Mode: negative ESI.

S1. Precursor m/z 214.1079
strong (>30%): 142.123 [C8H16NO-] 168.102 [C9H14NO2-] 170.117 [C9H16NO2-] 214.107 [precursor]
medium (5-30%): 65.997 [C3NO-] 72.044 [C3H6NO-] 102.008 121.003 140.107 [C8H14NO-] 185.993
weak (<5%): 57.033 77.013 114.009 130.004 142.004 143.126 144.019 157.998 160.014 171.121 188.008
Call: Ion formula C10H16NO4-; adduct and structure open. Confidence 0.99.

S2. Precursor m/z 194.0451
strong (>30%): 66.033 [C4H4N-] 124.039 [C6H6NO2-]
medium (5-30%): 68.997 [C3HO2-] 90.033 [C6H4N-] 92.012 109.015 127.002 [C5H3O4-] 134.023 [C7H4NO2-] 135.008 162.018 167.033 [C8H7O4-] 194.045 [precursor]
weak (<5%): 64.017 67.037 95.013 99.007 [C4H3O3-] 118.028 123.019 125.042 136.998 152.009
Call: Tentative composition C9H8NO4-. Confidence 0.82.

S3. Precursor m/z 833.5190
strong (>30%): 78.957 [O3P-] 241.012 255.232 [C16H31O2-] 279.232 [C18H31O2-] 833.508 [precursor]
medium (5-30%): 96.968 [H2O4P-] 152.995 [C3H6O5P-] 223.001 391.224 553.277
weak (<5%): 259.021 297.038
Call: phosphatidylinositol; PI 16:0_18:2; C43H79O13P; [M-H]-.

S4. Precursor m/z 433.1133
strong (>30%): 125.023 [C6H5O3-] 179.035 [C9H7O4-] 301.070 [C16H13O6-] 433.115
medium (5-30%): 57.033 [C3H5O-] 109.028 [C6H5O2-] 121.028 [C7H5O2-] 135.044 [C8H7O2-] 151.003 175.038 [C10H7O3-] 191.034 [C10H7O4-]
weak (<5%): 65.002 83.012 93.033 95.012 [C5H3O2-] 107.012 111.044 137.022 149.059
Call: Likely formula C21H22O10 ([M-H]-, ion C21H21O10-). Confidence 1.00.

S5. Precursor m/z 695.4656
strong (>30%): 78.957 [O3P-] 152.995 [C3H6O5P-] 279.232 [C18H31O2-] 415.224 [C21H36O6P-]
medium (5-30%): 96.968 [H2O4P-] 433.235 [C21H38O7P-] 695.466 [precursor]
Call: Fragments are those of a phosphatidic acid. Mass fits PA 18:2_18:2, C39H69O8P, as [M-H]-.

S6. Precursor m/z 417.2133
strong (>30%): 59.012 [C2H3O2-] 71.012 [C3H3O2-] 371.206 [C19H31O7-]
medium (5-30%): 73.028 [C3H5O2-] 85.028 [C4H5O2-] 89.023 [C3H5O3-] 101.023 [C4H5O3-] 113.023 [C5H5O3-] 115.038 [C5H7O3-] 119.034 [C4H7O4-] 161.044 [C6H9O5-] 166.054 417.214 [precursor]
weak (<5%): 55.017 [C3H3O-] 57.033 [C3H5O-] 61.987 79.956 83.012 [C4H3O2-] 99.008 [C4H3O3-] 159.030 [C6H7O5-] 179.055 [C6H11O6-] 181.048 237.148 270.085
Call: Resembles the [M+HCOO]- spectrum of icariside B5 (CC1=CC(=O)CC(C)(C)C1(O)CCC(C)OC1OC(CO)C(O)C(O)C1O, m/z 433.2079); the precursor differs by -O. So [M+HCOO]- of C19H32O7. Suggests one oxygen fewer (a deoxy form). The link is tentative.

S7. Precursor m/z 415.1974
strong (>30%): 59.012 [C2H3O2-] 71.012 [C3H3O2-] 89.023 [C3H5O3-] 166.054
medium (5-30%): 85.028 [C4H5O2-] 101.023 [C4H5O3-] 113.023 [C5H5O3-] 119.034 [C4H7O4-] 137.096 [C9H13O-] 143.034 [C6H7O4-] 161.044 [C6H9O5-] 167.058 179.055 [C6H11O6-] 415.201
weak (<5%): 57.033 70.082 73.028 [C3H5O2-] 79.956 87.007 128.009 128.958 149.044 285.102
Call: Likely formula C20H32O9 ([M-H]-, ion C20H31O9-). Confidence 0.93.

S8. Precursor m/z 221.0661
strong (>30%): 59.012 [C2H3O2-]
medium (5-30%): 73.028 [C3H5O2-] 101.023 [C4H5O3-] 123.901 161.044 [C6H9O5-]
weak (<5%): 65.997 71.012 113.023 124.039 131.033
Call: Likely formula C8H14O7 ([M-H]-, ion C8H13O7-). Confidence 0.93.
Structure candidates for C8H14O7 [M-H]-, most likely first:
- CC(=O)OC(C(=O)CO)C(O)C(O)CO (in silico), p=0.11
- [(3S,4R,5R)-3,4,5,6-tetrahydroxy-2-oxohexyl] acetate, CC(=O)OCC(=O)C(O)C(O)C(O)CO, p=0.03
- other, p=0.86

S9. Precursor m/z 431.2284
strong (>30%): 59.012 [C2H3O2-]
medium (5-30%): 71.012 [C3H3O2-] 101.023 [C4H5O3-] 161.044 [C6H9O5-] 371.206 [C19H31O7-]
weak (<5%): 61.987 73.028 [C3H5O2-] 85.028 [C4H5O2-] 89.023 [C3H5O3-] 113.023 [C5H5O3-]
Call: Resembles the [M+HCOO]- spectrum of 3,5,5-Trimethyl-4-[3-(beta-D-glucopyranosyloxy)butyl]-2-cyclohexene-1-one (CC1=CC(=O)CC(C)(C)C1CCC(C)OC1OC(CO)C(O)C(O)C1O, m/z 417.2130); the precursor differs by +CH2. So [M+HCOO]- of C20H34O7. Suggests one more CH2 (methylated form or homolog).

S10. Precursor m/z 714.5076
strong (>30%): 255.232 [C16H31O2-] 279.232 [C18H31O2-]
medium (5-30%): 78.958 [O3P-] 140.011 [C2H7NO4P-]
weak (<5%): 196.037 452.279
Call: Fragments are those of a phosphatidylethanolamine. Mass fits PE 16:0_18:2, C39H74NO8P, as [M-H]-.

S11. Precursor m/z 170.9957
strong (>30%): 96.959 [HO4S-] 170.996 [precursor]
weak (<5%): 59.012 [C2H3O2-] 65.997 91.038
Call: Ion formula C3H7O6S-; adduct and structure open. Class: Organic sulfuric acids and derivatives. Confidence 1.00.

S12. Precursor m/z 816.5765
strong (>30%): 255.232 [C16H31O2-] 279.232 [C18H31O2-]
medium (5-30%): 59.012 [C2H3O2-] 78.957 [O3P-] 742.539
weak (<5%): 168.042 [C4H11NO4P-] 224.069 480.312
Call: [M+CH3COO]- of PC 16:0_18:2, C42H80NO8P (rule-based lipid annotation).

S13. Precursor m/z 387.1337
strong (>30%): 96.959 [HO4S-] 387.133 [precursor]
weak (<5%): 59.012 [C2H3O2-] 71.012 79.956 207.069 225.078
Call: Likely formula C14H28O10S ([M-H]-, ion C14H27O10S-). Confidence 0.96.

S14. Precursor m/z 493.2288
strong (>30%): 447.223 [C21H35O10-]
medium (5-30%): 59.012 [C2H3O2-] 71.012 [C3H3O2-] 73.028 [C3H5O2-] 85.028 [C4H5O2-] 89.023 [C3H5O3-] 101.023 [C4H5O3-] 113.023 [C5H5O3-] 161.044 [C6H9O5-] 315.182
weak (<5%): 55.017 83.012 99.008 [C4H3O3-] 159.028
Call: Ion formula C22H37O12-; adduct and structure open. Class: Prenol lipids. Confidence 1.00.

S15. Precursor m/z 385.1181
strong (>30%): 96.958 [HO4S-] 385.117 [precursor]
medium (5-30%): 166.054
weak (<5%): 59.012 [C2H3O2-] 71.012 79.956 152.083 153.092
Call: Likely formula C14H26O10S ([M-H]-, ion C14H25O10S-). Confidence 0.97.

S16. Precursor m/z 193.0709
strong (>30%): 71.012 [C3H3O2-] 85.028 [C4H5O2-] 95.012 [C5H3O2-] 113.023 [C5H5O3-]
medium (5-30%): 55.017 [C3H3O-] 57.033 [C3H5O-] 59.012 [C2H3O2-] 65.997 73.028 [C3H5O2-] 83.012 [C4H3O2-] 89.023 [C3H5O3-] 99.007 [C4H3O3-] 101.023 [C4H5O3-] 161.044 [C6H9O5-] 193.072 [precursor]
weak (<5%): 114.026 136.998 150.029
Call: Ion formula C7H13O6-; adduct and structure open. Class: Organooxygen compounds. Confidence 0.99.

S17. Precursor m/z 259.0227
strong (>30%): 71.012 [C3H3O2-] 111.007 [C5H3O3-] 112.987 [C4HO4-] 129.018 [C5H5O4-]
medium (5-30%): 57.033 [C3H5O-] 59.012 [C2H3O2-] 65.997 68.996 [C3HO2-] 74.023 83.012 [C4H3O2-] 85.028 [C4H5O2-] 87.007 [C3H3O3-] 88.986 [C2HO4-] 99.008 [C4H3O3-] 101.023 [C4H5O3-] 115.002 [C4H3O4-] 145.013 [C5H5O5-] 147.028 [C5H7O5-] 173.009 [C6H5O6-] 181.134 191.019 203.019 205.034 225.125 241.012
weak (<5%): 55.017 60.992 72.991 [C2HO3-] 75.007 96.958 108.900 110.898 135.028 160.014 213.124 223.045
Call: Best formula C6H13O9P as [M-H]-; not identified further.

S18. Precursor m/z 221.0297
strong (>30%): 59.012 [C2H3O2-] 89.022 [C3H5O3-]
medium (5-30%): 65.997 71.012 [C3H3O2-] 72.992 [C2HO3-] 117.018 [C4H5O4-]
weak (<5%): 58.004 65.013 75.007 85.028 101.023 102.008 123.019 124.003 124.998 135.029 136.013 146.865 149.982 151.014 161.007 179.021 202.993
Call: Likely formula C7H10O8 ([M-H]-, ion C7H9O8-). Confidence 0.95.
